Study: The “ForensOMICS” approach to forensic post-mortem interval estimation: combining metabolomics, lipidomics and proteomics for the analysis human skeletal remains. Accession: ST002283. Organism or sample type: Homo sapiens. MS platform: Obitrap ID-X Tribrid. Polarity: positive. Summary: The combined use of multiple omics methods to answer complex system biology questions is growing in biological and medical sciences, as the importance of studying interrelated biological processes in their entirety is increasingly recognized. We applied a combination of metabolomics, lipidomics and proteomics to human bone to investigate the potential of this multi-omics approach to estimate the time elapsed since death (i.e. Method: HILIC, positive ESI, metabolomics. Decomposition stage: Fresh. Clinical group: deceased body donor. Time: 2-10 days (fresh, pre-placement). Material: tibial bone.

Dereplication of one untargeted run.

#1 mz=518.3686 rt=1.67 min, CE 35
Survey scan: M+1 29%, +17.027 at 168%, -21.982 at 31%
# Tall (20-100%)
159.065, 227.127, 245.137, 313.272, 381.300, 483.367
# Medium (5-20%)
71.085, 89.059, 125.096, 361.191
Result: The ion is C27H52NO8+. Estimated probability 0.99.
Assigned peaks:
  m/z 71.085 C5H11+
  m/z 125.096 C8H13O+
  m/z 159.065 C7H11O4+
  m/z 227.127 C12H19O4+
  m/z 245.137 C12H21O5+
  m/z 313.272 C19H37O3+
  m/z 381.300 C26H39NO+•

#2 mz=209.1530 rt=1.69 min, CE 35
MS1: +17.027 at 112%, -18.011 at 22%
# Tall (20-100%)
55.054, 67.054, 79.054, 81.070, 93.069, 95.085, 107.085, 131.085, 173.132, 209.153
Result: The ion is C13H21O2+. Estimated probability 1.00.
Assigned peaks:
  m/z 55.054 C4H7+
  m/z 67.054 C5H7+
  m/z 79.054 C6H7+
  m/z 81.070 C6H9+
  m/z 93.069 C7H9+
  m/z 95.085 C7H11+
  m/z 107.085 C8H11+
  m/z 131.085 C10H11+ loss of C3H10O2
  m/z 173.132 C13H17+ loss of 2 H2O
  m/z 209.153 C13H21O2+ precursor

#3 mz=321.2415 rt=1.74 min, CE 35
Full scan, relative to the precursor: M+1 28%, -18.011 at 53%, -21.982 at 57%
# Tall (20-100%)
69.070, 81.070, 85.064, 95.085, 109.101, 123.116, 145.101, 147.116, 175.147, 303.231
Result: The ion is C20H33O3+. Estimated probability 0.99.
Assigned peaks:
  m/z 69.070 C5H9+
  m/z 81.070 C6H9+
  m/z 85.064 C5H9O+
  m/z 95.085 C7H11+
  m/z 109.101 C8H13+
  m/z 123.116 C9H15+
  m/z 145.101 C11H13+
  m/z 147.116 C11H15+
  m/z 175.147 C13H19+
  m/z 303.231 C20H31O2+ loss of H2O

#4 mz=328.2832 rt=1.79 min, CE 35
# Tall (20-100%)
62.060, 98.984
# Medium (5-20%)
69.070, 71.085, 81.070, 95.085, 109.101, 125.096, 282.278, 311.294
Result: Ion C19H38NO3+, likely [M+H]+ of C19H37NO3; structure open. Likely class: Organonitrogen compounds. Estimated probability 0.96.
Assigned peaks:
  m/z 62.060 C2H8NO+
  m/z 69.070 C5H9+
  m/z 71.085 C5H11+
  m/z 81.070 C6H9+
  m/z 95.085 C7H11+
  m/z 109.101 C8H13+
  m/z 125.096 C8H13O+
  m/z 282.278 C18H36NO+ loss of CH2O2

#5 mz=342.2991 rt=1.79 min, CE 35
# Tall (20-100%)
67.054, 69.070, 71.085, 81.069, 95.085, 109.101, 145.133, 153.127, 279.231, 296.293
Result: Ion C20H40NO3+, likely [M+H]+ of C20H39NO3; structure open. Estimated probability 0.70.
Assigned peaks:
  m/z 67.054 C5H7+
  m/z 69.070 C5H9+
  m/z 71.085 C5H11+
  m/z 81.069 C6H9+
  m/z 95.085 C7H11+
  m/z 109.101 C8H13+
  m/z 153.127 C10H17O+
  m/z 279.231 C18H31O2+ loss of C2H9NO
  m/z 296.293 C19H38NO+ loss of CH2O2
Candidates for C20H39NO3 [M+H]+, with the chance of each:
  N-octadecanoyl-glycine, CCCCCCCCCCCCCCCCCC(=O)NCC(=O)O (0.05)
  Ala-C17:0, CCCCCCCCCCCCCCCCC(=O)NC(C)C(=O)O (in silico) (0.04)
  not listed (0.91)

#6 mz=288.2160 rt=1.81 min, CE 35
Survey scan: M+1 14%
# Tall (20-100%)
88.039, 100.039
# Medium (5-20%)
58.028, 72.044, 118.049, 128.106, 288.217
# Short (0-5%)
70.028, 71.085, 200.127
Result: The ion is C15H30NO4+. Estimated probability 0.99.
Assigned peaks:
  m/z 58.028 C2H4NO+
  m/z 70.028 C3H4NO+
  m/z 72.044 C3H6NO+
  m/z 88.039 C3H6NO2+
  m/z 100.039 C4H6NO2+
  m/z 118.049 C4H8NO3+
  m/z 128.106 C7H14NO+
  m/z 200.127 C10H18NO3+ loss of C5H12O
  m/z 288.217 C15H30NO4+ precursor

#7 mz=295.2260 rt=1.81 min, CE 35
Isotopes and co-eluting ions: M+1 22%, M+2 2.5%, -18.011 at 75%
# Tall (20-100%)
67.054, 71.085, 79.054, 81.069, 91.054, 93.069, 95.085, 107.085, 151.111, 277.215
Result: The ion is C18H31O3+. Likely class: Fatty Acyls. Estimated probability 1.00.
Assigned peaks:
  m/z 67.054 C5H7+
  m/z 71.085 C5H11+
  m/z 79.054 C6H7+
  m/z 81.069 C6H9+
  m/z 91.054 C7H7+
  m/z 93.069 C7H9+
  m/z 95.085 C7H11+
  m/z 107.085 C8H11+
  m/z 151.111 C10H15O+
  m/z 277.215 C18H29O2+ loss of H2O

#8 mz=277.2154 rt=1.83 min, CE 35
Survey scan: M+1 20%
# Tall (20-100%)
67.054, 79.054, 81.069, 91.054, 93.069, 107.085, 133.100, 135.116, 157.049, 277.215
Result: The ion is C18H29O2+. Estimated probability 1.00.
Assigned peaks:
  m/z 67.054 C5H7+
  m/z 79.054 C6H7+
  m/z 81.069 C6H9+
  m/z 91.054 C7H7+
  m/z 93.069 C7H9+
  m/z 107.085 C8H11+
  m/z 133.100 C10H13+
  m/z 135.116 C10H15+
  m/z 277.215 C18H29O2+ precursor

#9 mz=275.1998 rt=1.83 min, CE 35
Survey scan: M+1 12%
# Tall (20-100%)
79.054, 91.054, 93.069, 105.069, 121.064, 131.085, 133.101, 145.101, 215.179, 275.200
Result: The ion is C18H27O2+. Likely class: Fatty Acyls. Estimated probability 1.00.
Assigned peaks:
  m/z 79.054 C6H7+
  m/z 91.054 C7H7+
  m/z 93.069 C7H9+
  m/z 105.069 C8H9+
  m/z 121.064 C8H9O+
  m/z 131.085 C10H11+
  m/z 133.101 C10H13+
  m/z 145.101 C11H13+
  m/z 215.179 C16H23+ loss of C2H4O2
  m/z 275.200 C18H27O2+ precursor

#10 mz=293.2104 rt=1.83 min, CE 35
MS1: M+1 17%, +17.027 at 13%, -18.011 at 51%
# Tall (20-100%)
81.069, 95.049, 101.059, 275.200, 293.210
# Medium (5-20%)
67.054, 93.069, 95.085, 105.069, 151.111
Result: The ion is C18H29O3+. Estimated probability 1.00.
Assigned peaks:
  m/z 67.054 C5H7+
  m/z 81.069 C6H9+
  m/z 93.069 C7H9+
  m/z 95.049 C6H7O+
  m/z 95.085 C7H11+
  m/z 101.059 C5H9O2+
  m/z 105.069 C8H9+
  m/z 151.111 C10H15O+
  m/z 275.200 C18H27O2+ loss of H2O
  m/z 293.210 C18H29O3+ precursor

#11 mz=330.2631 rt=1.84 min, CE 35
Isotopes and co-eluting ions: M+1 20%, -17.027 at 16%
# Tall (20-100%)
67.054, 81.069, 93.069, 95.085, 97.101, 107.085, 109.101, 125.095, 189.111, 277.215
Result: The ion is C18H36NO4+. Estimated probability 1.00.
Assigned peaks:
  m/z 67.054 C5H7+
  m/z 81.069 C6H9+
  m/z 93.069 C7H9+
  m/z 95.085 C7H11+
  m/z 97.101 C7H13+
  m/z 107.085 C8H11+
  m/z 109.101 C8H13+
  m/z 125.095 C8H13O+
  m/z 189.111 C9H17O4+
  m/z 277.215 C18H29O2+ loss of 2 H2O + NH3

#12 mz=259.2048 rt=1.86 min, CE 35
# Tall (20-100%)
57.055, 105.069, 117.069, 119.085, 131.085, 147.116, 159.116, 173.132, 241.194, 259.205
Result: The ion is C18H27O+. Estimated probability 0.99.
Assigned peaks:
  m/z 105.069 C8H9+
  m/z 117.069 C9H9+
  m/z 119.085 C9H11+
  m/z 131.085 C10H11+
  m/z 147.116 C11H15+
  m/z 159.116 C12H15+
  m/z 173.132 C13H17+ loss of C5H10O
  m/z 241.194 C18H25+ loss of H2O
  m/z 259.205 C18H27O+ precursor

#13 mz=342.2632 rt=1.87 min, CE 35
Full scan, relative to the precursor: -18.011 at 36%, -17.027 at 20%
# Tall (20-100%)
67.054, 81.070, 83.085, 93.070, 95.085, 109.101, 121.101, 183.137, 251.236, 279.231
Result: The ion is C19H36NO4+. Estimated probability 0.99.
Assigned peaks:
  m/z 67.054 C5H7+
  m/z 81.070 C6H9+
  m/z 83.085 C6H11+
  m/z 93.070 C7H9+
  m/z 95.085 C7H11+
  m/z 109.101 C8H13+
  m/z 121.101 C9H13+
  m/z 183.137 C11H19O2+
  m/z 251.236 C17H31O+ loss of C2H5NO3
  m/z 279.231 C18H31O2+ loss of CH5NO2

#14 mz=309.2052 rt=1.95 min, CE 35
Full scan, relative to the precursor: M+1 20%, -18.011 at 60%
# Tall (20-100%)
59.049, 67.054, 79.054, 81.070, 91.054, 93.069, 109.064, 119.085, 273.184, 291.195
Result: The ion is C18H29O4+. Estimated probability 1.00.
Assigned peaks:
  m/z 59.049 C3H7O+
  m/z 67.054 C5H7+
  m/z 79.054 C6H7+
  m/z 81.070 C6H9+
  m/z 91.054 C7H7+
  m/z 93.069 C7H9+
  m/z 109.064 C7H9O+
  m/z 119.085 C9H11+
  m/z 273.184 C18H25O2+ loss of 2 H2O
  m/z 291.195 C18H27O3+ loss of H2O

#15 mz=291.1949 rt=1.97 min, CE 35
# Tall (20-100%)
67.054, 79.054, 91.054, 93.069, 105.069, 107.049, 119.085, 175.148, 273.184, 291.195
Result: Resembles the [M+H-2H2O]+ spectrum of FA 18:2;O3 (m/z 293.2111); the precursor differs by -H2. (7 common, 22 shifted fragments) That gives C18H27O3+. Treat the relationship as a lead only. Co-elutes with 14, which gives this ion as a fragment: possibly formed in the source.
Assigned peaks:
  m/z 67.054 C5H7+
  m/z 79.054 C6H7+
  m/z 91.054 C7H7+
  m/z 93.069 C7H9+
  m/z 105.069 C8H9+
  m/z 107.049 C7H7O+
  m/z 119.085 C9H11+
  m/z 273.184 C18H25O2+ loss of H2O
  m/z 291.195 C18H27O3+ precursor

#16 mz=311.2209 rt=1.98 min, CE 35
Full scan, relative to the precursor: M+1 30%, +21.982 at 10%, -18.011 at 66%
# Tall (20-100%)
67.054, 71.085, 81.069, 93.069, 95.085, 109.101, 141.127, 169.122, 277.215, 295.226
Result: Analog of FA 18:3;O; mass difference +15.9949, +O. 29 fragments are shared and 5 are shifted. Formula C18H30O4, [M+H]+. The formula is firmer than the structure.
Assigned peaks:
  m/z 67.054 C5H7+
  m/z 71.085 C5H11+
  m/z 81.069 C6H9+
  m/z 93.069 C7H9+
  m/z 95.085 C7H11+
  m/z 109.101 C8H13+
  m/z 169.122 C10H17O2+

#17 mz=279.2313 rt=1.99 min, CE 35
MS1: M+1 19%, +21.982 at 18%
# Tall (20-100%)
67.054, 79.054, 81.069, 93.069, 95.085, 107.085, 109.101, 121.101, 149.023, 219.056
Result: The ion is C18H31O2+. Estimated probability 1.00.
Assigned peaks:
  m/z 67.054 C5H7+
  m/z 79.054 C6H7+
  m/z 81.069 C6H9+
  m/z 93.069 C7H9+
  m/z 95.085 C7H11+
  m/z 107.085 C8H11+
  m/z 109.101 C8H13+
  m/z 121.101 C9H13+

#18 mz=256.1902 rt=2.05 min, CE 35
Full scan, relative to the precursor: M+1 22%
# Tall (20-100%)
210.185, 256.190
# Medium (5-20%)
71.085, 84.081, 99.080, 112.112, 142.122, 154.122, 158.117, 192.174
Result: Ion C14H26NO3+, likely [M+H]+ of C14H25NO3; structure open. Likely class: Carboxylic acids and derivatives. Estimated probability 0.99.
Assigned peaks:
  m/z 71.085 C5H11+
  m/z 84.081 C5H10N+
  m/z 99.080 C6H11O+
  m/z 112.112 C7H14N+
  m/z 142.122 C8H16NO+
  m/z 154.122 C9H16NO+
  m/z 158.117 C8H16NO2+ loss of C6H10O
  m/z 192.174 C13H22N+ loss of CH2O2 + H2O
  m/z 210.185 C13H24NO+ loss of CH2O2
  m/z 256.190 C14H26NO3+ precursor

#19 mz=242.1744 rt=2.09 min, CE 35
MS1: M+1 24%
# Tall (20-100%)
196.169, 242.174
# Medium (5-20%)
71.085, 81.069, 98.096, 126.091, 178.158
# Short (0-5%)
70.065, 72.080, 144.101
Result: Ion C13H24NO3+, likely [M+H]+ of C13H23NO3; structure open. Likely class: Carboxylic acids and derivatives. Estimated probability 0.96.
Assigned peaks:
  m/z 70.065 C4H8N+
  m/z 71.085 C5H11+
  m/z 81.069 C6H9+
  m/z 98.096 C6H12N+
  m/z 126.091 C7H12NO+
  m/z 144.101 C7H14NO2+ loss of C6H10O
  m/z 178.158 C12H20N+ loss of CH2O2 + H2O
  m/z 196.169 C12H22NO+ loss of CH2O2
  m/z 242.174 C13H24NO3+ precursor

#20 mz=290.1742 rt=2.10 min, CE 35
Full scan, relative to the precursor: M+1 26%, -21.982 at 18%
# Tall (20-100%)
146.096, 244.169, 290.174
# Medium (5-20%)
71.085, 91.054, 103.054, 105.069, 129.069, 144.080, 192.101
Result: The ion is C17H24NO3+. Likely class: Carboxylic acids and derivatives. Estimated probability 1.00.
Assigned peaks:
  m/z 71.085 C5H11+
  m/z 91.054 C7H7+
  m/z 103.054 C8H7+
  m/z 105.069 C8H9+
  m/z 129.069 C10H9+
  m/z 144.080 C10H10N+
  m/z 146.096 C10H12N+
  m/z 192.101 C11H14NO2+ loss of C6H10O
  m/z 244.169 C16H22NO+ loss of CH2O2
  m/z 290.174 C17H24NO3+ precursor

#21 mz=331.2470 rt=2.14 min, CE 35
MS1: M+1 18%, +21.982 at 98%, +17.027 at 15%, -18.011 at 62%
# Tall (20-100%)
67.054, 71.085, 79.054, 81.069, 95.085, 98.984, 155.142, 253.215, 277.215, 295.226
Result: Ion C18H35O5+, likely [M+H]+ of C18H34O5; structure open. Estimated probability 0.98.
Assigned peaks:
  m/z 67.054 C5H7+
  m/z 71.085 C5H11+
  m/z 79.054 C6H7+
  m/z 81.069 C6H9+
  m/z 95.085 C7H11+
  m/z 155.142 C10H19O+
  m/z 253.215 C16H29O2+ loss of C2H6O3
  m/z 277.215 C18H29O2+ loss of 3 H2O
  m/z 295.226 C18H31O3+ loss of 2 H2O

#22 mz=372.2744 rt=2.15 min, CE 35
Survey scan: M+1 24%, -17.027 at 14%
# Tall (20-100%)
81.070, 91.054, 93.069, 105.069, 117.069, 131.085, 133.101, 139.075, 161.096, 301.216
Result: Ion C20H38NO5+, likely [M+NH4]+ of C20H34O5; structure open. Likely class: Fatty Acyls. Estimated probability 0.95.
Assigned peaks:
  m/z 81.070 C6H9+
  m/z 91.054 C7H7+
  m/z 93.069 C7H9+
  m/z 105.069 C8H9+
  m/z 117.069 C9H9+
  m/z 131.085 C10H11+
  m/z 133.101 C10H13+
  m/z 139.075 C8H11O2+
  m/z 161.096 C11H13O+
  m/z 301.216 C20H29O2+ loss of H9NO3
Candidates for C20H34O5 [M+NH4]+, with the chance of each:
  13,14-dihydro-15-keto-PGF2alpha (LMFA03010027), CCCCCC(=O)CCC1C(O)CC(O)C1CC=CCCCC(=O)O (0.36)
  not listed (0.64)

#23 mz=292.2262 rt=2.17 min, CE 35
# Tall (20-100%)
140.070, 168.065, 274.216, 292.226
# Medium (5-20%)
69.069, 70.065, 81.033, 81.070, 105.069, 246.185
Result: The ion is C18H30NO2+. Estimated probability 0.97.
Assigned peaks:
  m/z 69.069 C5H9+
  m/z 70.065 C4H8N+
  m/z 81.033 C5H5O+
  m/z 81.070 C6H9+
  m/z 105.069 C8H9+
  m/z 140.070 C7H10NO2+
  m/z 246.185 C16H24NO+ loss of C2H6O
  m/z 274.216 C18H28NO+ loss of H2O
  m/z 292.226 C18H30NO2+ precursor

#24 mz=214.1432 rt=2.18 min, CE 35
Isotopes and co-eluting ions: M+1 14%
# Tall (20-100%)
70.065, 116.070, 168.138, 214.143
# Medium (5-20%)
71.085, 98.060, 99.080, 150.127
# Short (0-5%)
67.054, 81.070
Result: Ion C11H20NO3+, likely [M+H]+ of C11H19NO3; structure open. Likely class: Carboxylic acids and derivatives. Estimated probability 0.96.
Assigned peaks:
  m/z 70.065 C4H8N+
  m/z 71.085 C5H11+
  m/z 98.060 C5H8NO+
  m/z 99.080 C6H11O+
  m/z 116.070 C5H10NO2+ loss of C6H10O
  m/z 150.127 C10H16N+ loss of CH2O2 + H2O
  m/z 168.138 C10H18NO+ loss of CH2O2
  m/z 214.143 C11H20NO3+ precursor
Candidates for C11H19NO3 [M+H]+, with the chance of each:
  1-(4-methylpentanoyl)pyrrolidine-2-carboxylic acid, CC(C)CCC(=O)N1CCCC1C(=O)O (in silico) (0.11)
  1-hexanoylpyrrolidine-2-carboxylic acid, CCCCCC(=O)N1CCCC1C(=O)O (0.08)
  not listed (0.81)

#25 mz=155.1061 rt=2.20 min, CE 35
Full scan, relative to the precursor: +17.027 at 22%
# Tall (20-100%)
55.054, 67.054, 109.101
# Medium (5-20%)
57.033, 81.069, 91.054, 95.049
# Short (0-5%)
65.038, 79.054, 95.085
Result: The ion is C9H15O2+. Estimated probability 1.00.
Assigned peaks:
  m/z 55.054 C4H7+
  m/z 57.033 C3H5O+ loss of C6H10O
  m/z 67.054 C5H7+ loss of C4H8O2
  m/z 79.054 C6H7+ loss of C3H8O2
  m/z 81.069 C6H9+ loss of C3H6O2
  m/z 91.054 C7H7+ loss of C2H8O2
  m/z 95.049 C6H7O+ loss of C3H8O
  m/z 95.085 C7H11+ loss of C2H4O2
  m/z 109.101 C8H13+ loss of CH2O2

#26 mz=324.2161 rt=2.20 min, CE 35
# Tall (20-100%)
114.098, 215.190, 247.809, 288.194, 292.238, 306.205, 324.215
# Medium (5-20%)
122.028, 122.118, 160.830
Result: The ion is C18H30NO4+. Estimated probability 0.98.
Assigned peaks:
  m/z 288.194 C18H26NO2+ loss of 2 H2O
  m/z 306.205 C18H28NO3+ loss of H2O
  m/z 324.215 C18H30NO4+ precursor
Candidates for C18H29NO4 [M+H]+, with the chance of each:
  CC1(CCC(=O)O)C(=NO)CCC2C1CCC1(C)C(O)CCC21 (0.12)
  not listed (0.88)

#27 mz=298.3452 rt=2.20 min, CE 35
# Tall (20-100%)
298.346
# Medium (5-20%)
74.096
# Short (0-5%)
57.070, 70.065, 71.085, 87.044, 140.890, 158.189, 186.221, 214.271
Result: The ion is C20H44N+. Likely class: Organonitrogen compounds. Estimated probability 0.99.
Assigned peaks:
  m/z 57.070 C4H9+
  m/z 71.085 C5H11+
  m/z 74.096 C4H12N+
  m/z 158.189 C10H24N+
  m/z 186.221 C12H28N+
  m/z 298.346 C20H44N+ precursor

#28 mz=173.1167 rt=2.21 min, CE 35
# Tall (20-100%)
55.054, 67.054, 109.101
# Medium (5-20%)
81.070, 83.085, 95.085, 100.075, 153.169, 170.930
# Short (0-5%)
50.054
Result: Ion C9H17O3+, likely [M+H]+ of C9H16O3; structure open. Estimated probability 0.94.
Assigned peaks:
  m/z 55.054 C4H7+
  m/z 67.054 C5H7+
  m/z 81.070 C6H9+ loss of C3H8O3
  m/z 83.085 C6H11+ loss of C3H6O3
  m/z 95.085 C7H11+ loss of C2H6O3
  m/z 109.101 C8H13+ loss of CH2O2 + H2O
Candidates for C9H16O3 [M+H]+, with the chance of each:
  FA 9:1+1O, O=CCCCCCCCC(=O)O (0.14)
  not listed (0.86)

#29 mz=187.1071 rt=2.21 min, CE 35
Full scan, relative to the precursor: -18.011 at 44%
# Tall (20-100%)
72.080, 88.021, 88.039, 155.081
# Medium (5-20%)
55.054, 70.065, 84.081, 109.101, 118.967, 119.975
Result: Ion C8H15N2O3+, likely [M+H]+ of C8H14N2O3; structure open. Likely class: Carboxylic acids and derivatives. Estimated probability 0.97.
Assigned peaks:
  m/z 55.054 C4H7+
  m/z 70.065 C4H8N+
  m/z 72.080 C4H10N+
  m/z 84.081 C5H10N+
  m/z 88.039 C3H6NO2+ loss of C5H9NO
  m/z 155.081 C7H11N2O2+ loss of CH4O
Candidates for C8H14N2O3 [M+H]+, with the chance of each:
  methyl N-(2-oxo-2-pyrrolidin-1-ylethyl)carbamate, COC(=O)NCC(=O)N1CCCC1 (0.43)
  not listed (0.57)

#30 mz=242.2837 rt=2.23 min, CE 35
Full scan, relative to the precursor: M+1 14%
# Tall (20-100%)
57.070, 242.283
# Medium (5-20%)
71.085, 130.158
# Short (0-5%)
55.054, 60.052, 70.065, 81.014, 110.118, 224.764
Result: The ion is C16H36N+. Likely class: Organonitrogen compounds. Estimated probability 1.00.
Assigned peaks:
  m/z 55.054 C4H7+
  m/z 57.070 C4H9+
  m/z 71.085 C5H11+
  m/z 130.158 C8H20N+
  m/z 242.283 C16H36N+ precursor

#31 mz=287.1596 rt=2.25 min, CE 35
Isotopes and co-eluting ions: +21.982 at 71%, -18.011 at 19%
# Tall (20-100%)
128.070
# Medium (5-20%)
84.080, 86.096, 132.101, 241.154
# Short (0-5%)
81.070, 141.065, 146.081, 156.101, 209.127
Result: Ion C13H23N2O5+, likely [M+H]+ of C13H22N2O5; structure open. Estimated probability 0.93.
Assigned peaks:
  m/z 84.080 C5H10N+
  m/z 86.096 C5H12N+
  m/z 128.070 C6H10NO2+
  m/z 132.101 C6H14NO2+
  m/z 156.101 C8H14NO2+
  m/z 241.154 C12H21N2O3+ loss of CH2O2

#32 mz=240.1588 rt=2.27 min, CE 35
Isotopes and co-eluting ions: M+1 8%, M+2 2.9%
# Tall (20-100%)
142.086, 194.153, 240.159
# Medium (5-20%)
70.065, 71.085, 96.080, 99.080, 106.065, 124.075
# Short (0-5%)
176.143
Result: Ion C13H22NO3+, likely [M+H]+ of C13H21NO3; structure open. Likely class: Carboxylic acids and derivatives. Estimated probability 0.71.
Assigned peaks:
  m/z 70.065 C4H8N+
  m/z 71.085 C5H11+
  m/z 96.080 C6H10N+
  m/z 99.080 C6H11O+
  m/z 106.065 C7H8N+
  m/z 124.075 C7H10NO+
  m/z 142.086 C7H12NO2+ loss of C6H10O
  m/z 176.143 C12H18N+ loss of CH2O2 + H2O
  m/z 194.153 C12H20NO+ loss of CH2O2
  m/z 240.159 C13H22NO3+ precursor

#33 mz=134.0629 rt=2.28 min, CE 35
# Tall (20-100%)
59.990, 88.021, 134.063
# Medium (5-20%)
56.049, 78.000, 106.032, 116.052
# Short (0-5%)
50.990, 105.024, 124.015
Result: Ion C5H12NOS+, likely [M+H]+ of C5H11NOS; structure open. Estimated probability 0.98.
Assigned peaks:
  m/z 50.990 H3OS+ loss of C5H9N
  m/z 56.049 C3H6N+ loss of C2H6OS
  m/z 59.990 CH2NS+ loss of C4H10O
  m/z 78.000 CH4NOS+ loss of C4H8
  m/z 88.021 C3H6NS+ loss of C2H6O
  m/z 106.032 C3H8NOS+ loss of C2H4
  m/z 116.052 C5H10NS+ loss of H2O
  m/z 134.063 C5H12NOS+ precursor

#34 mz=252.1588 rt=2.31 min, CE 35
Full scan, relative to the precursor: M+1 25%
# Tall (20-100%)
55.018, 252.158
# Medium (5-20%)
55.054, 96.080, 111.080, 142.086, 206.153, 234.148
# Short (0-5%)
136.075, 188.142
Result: The ion is C14H22NO3+. Estimated probability 0.99.
Assigned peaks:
  m/z 55.018 C3H3O+
  m/z 55.054 C4H7+
  m/z 96.080 C6H10N+
  m/z 111.080 C7H11O+
  m/z 136.075 C8H10NO+
  m/z 142.086 C7H12NO2+
  m/z 188.142 C13H18N+ loss of CH2O2 + H2O
  m/z 206.153 C13H20NO+ loss of CH2O2
  m/z 234.148 C14H20NO2+ loss of H2O
  m/z 252.158 C14H22NO3+ precursor

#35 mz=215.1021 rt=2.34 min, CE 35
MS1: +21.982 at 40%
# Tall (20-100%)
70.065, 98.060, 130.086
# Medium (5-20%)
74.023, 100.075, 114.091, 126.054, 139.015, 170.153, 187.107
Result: Ion C9H15N2O4+, likely [M+H]+ of C9H14N2O4; structure open. Likely class: Carboxylic acids and derivatives. Estimated probability 0.96.
Assigned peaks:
  m/z 70.065 C4H8N+
  m/z 74.023 C2H4NO2+
  m/z 98.060 C5H8NO+
  m/z 100.075 C5H10NO+
  m/z 114.091 C6H12NO+
  m/z 126.054 C6H8NO2+ loss of C3H7NO2
  m/z 130.086 C6H12NO2+ loss of C3H3NO2
  m/z 187.107 C8H15N2O3+ loss of CO
Candidates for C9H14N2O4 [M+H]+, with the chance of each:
  CC(NC(=O)C1CCCN1C=O)C(=O)O (in silico) (0.19)
  not listed (0.81)

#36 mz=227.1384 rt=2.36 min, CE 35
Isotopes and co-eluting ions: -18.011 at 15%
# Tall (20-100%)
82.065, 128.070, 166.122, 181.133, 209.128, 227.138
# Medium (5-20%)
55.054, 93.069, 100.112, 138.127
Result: Ion C11H19N2O3+, likely [M+H]+ of C11H18N2O3; structure open. Estimated probability 0.85.
Assigned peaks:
  m/z 55.054 C4H7+
  m/z 82.065 C5H8N+
  m/z 93.069 C7H9+
  m/z 100.112 C6H14N+
  m/z 128.070 C6H10NO2+ loss of C5H9NO
  m/z 138.127 C9H16N+ loss of C2H3NO3
  m/z 166.122 C10H16NO+ loss of CH3NO2
  m/z 181.133 C10H17N2O+ loss of CH2O2
  m/z 209.128 C11H17N2O2+ loss of H2O
  m/z 227.138 C11H19N2O3+ precursor

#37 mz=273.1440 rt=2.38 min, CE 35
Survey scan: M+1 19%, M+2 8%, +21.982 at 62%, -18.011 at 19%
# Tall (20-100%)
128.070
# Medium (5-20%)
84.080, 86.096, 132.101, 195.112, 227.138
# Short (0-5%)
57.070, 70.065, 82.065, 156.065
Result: Ion C12H21N2O5+, likely [M+H]+ of C12H20N2O5; structure open. Likely class: Carboxylic acids and derivatives. Estimated probability 0.97.
Assigned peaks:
  m/z 70.065 C4H8N+
  m/z 84.080 C5H10N+
  m/z 86.096 C5H12N+
  m/z 128.070 C6H10NO2+
  m/z 132.101 C6H14NO2+
  m/z 156.065 C7H10NO3+
  m/z 195.112 C10H15N2O2+ loss of C2H6O3
  m/z 227.138 C11H19N2O3+ loss of CH2O2
Candidates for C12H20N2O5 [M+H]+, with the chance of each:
  COC(=O)N1CCCC1C(=O)NC(C(=O)O)C(C)C (in silico) (0.22)
  not listed (0.78)

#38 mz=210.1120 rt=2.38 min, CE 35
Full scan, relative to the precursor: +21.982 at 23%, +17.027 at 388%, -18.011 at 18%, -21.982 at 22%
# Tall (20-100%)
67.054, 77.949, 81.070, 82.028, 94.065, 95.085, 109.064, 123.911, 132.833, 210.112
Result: The ion is C11H16NO3+. Estimated probability 0.95.
Assigned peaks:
  m/z 67.054 C5H7+
  m/z 81.070 C6H9+
  m/z 82.028 C4H4NO+
  m/z 94.065 C6H8N+
  m/z 95.085 C7H11+
  m/z 109.064 C7H9O+
  m/z 210.112 C11H16NO3+ precursor
